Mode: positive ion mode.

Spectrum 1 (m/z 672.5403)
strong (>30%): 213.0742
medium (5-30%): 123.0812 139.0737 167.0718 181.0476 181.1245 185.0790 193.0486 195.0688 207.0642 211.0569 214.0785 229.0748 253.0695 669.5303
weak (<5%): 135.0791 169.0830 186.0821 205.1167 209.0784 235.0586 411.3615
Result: Not annotated. Retention time: 559 s.

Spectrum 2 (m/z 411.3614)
strong (>30%): 411.3638 [precursor]
medium (5-30%): 95.0860 [C7H11+] 107.0865 109.0640 [C7H9O+] 135.1162 137.1325 [C10H17+] 145.0993 147.0801 [C10H11O+] 147.1127 149.0942 149.1307 157.1019 [C12H13+] 159.1186 161.0961 [C11H13O+] 163.1105 163.1462 173.1008 175.1115 [C12H15O+] 177.1634 [C13H21+] 178.1661 199.1460 275.2736 [C20H35+]
Result: Ion formula C29H47O+; adduct and structure open. Likely class: Steroids and steroid derivatives. Estimated probability 0.98. Retention time: 577 s.

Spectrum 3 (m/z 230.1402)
strong (>30%): 124.0875 [C6H10N3+] 230.1405 [precursor]
medium (5-30%): 107.0620 125.0920 148.0875 [C8H10N3+] 149.0825 [C7H9N4+] 189.1124 [C10H13N4+]
weak (<5%): 104.0488 [C7H6N+] 108.0680 121.0786 132.0596 133.0684 142.1255 157.0630 160.0886 161.0962 163.0875 188.1002 190.1131 207.0874 213.1130 [C12H13N4+] 214.1212
Result: Ion formula C12H16N5+; adduct and structure open. Likely class: Diazines. Estimated probability 1.00. Retention time: 739 s.

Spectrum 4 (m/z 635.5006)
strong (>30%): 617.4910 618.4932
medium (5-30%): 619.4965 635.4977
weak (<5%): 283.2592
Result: Unknown. Retention time: 649 s.

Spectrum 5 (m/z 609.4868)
strong (>30%): 165.0906 [C10H13O2+] 181.1216 [C11H17O2+]
medium (5-30%): 111.0448 [C6H7O2+] 163.1105 166.0937 182.1246 203.1073 [C13H15O2+] 205.1219 [C13H17O2+] 217.1200
weak (<5%): 125.0598 135.0787 135.1171 145.1003 177.0908 [C11H13O2+] 231.1387 427.3537 429.3716
Result: Ion formula C40H65O4+; adduct and structure open. Estimated probability 0.92. Retention time: 574 s.

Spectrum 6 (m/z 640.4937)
strong (>30%): 605.4539 [C40H61O4+] 606.4529 [C39H60NO4+]
medium (5-30%): 149.1309 163.1085 173.0942 311.1644 [C20H23O3+] 313.1740 339.1728 [C25H23O+] 349.3425 357.1719 495.3833 [C33H51O3+] 539.3638 540.3707 [C33H50NO5+] 540.3993 563.4439 [C38H59O3+] 577.4635 [C39H61O3+] 578.4631 579.4843 580.4820 587.4471 [C40H59O3+] 623.4684 [C40H63O5+] 624.4741 [C40H64O5+•]
Result: Ion formula C40H66NO5+; adduct and structure open. Estimated probability 0.91. Retention time: 604 s.

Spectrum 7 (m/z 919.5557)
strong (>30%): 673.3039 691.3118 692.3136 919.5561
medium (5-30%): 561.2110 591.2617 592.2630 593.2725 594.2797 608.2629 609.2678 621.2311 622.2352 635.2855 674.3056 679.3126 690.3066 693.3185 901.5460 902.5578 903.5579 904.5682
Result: No annotation. Retention time: 612 s.

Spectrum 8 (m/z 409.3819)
strong (>30%): 137.1319 [C10H17+]
medium (5-30%): 95.0861 [C7H11+] 107.0865 109.1010 [C8H13+] 121.0995 123.1158 [C9H15+] 133.0989 135.1156 147.1167 [C11H15+] 149.1322 [C11H17+] 159.1160 [C12H15+] 161.1319 [C12H17+] 163.1461 175.1464 189.1639 [C14H21+] 191.1801 [C14H23+] 203.1787 [C15H23+] 215.1775 217.1925 257.2265 [C19H29+] 271.2439 368.3932
Result: Ion formula C30H49+; adduct and structure open. Estimated probability 0.96. Retention time: 567 s.

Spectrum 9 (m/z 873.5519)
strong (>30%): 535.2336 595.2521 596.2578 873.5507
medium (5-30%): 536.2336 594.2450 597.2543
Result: No confident match or formula. Retention time: 676 s.

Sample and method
Source: Atta texana
MS platform: maXis
Run details: material: fungus garden; method: C18 reversed phase LC, maXis Q-TOF, ESI positive; setting: fungus garden layer D; extract: dichloromethane-methanol (2:1)
Dataset: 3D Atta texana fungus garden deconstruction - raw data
Tags: Atta texana, Fungus-growing Atta texana
